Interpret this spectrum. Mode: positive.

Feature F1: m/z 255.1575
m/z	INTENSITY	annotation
195.1351	100	C10H20NaO2+ (loss of C2H4O2)
255.1577	84	C12H24NaO4+ (precursor)
237.1443	24	C12H22NaO3+ (loss of H2O)
149.1317	21	C11H17+
173.9617	19
133.9858	13
125.0951	12	C8H13O+
201.0497	11
133.0790	11
136.0627	11
174.0105	10
107.0829	10
223.8361	9
109.0999	8	C8H13+
124.9884	8
139.0716	8	C6H12NaO2+
239.1465	8
199.0988	8
177.1038	8
151.1546	7
221.1505	7
161.0942	6
Result: Ion formula C12H24NaO4+; adduct and structure open. tR 390 s.

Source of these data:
Source: Mus musculus
Mass spectrometer: Bruker impact HD (Q-TOF)
Study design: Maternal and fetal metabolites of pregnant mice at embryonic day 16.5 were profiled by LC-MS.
Time: embryonic day 16.5
Title: Maternal and fetal metabolites GF/SPF E16.5 (mouse)
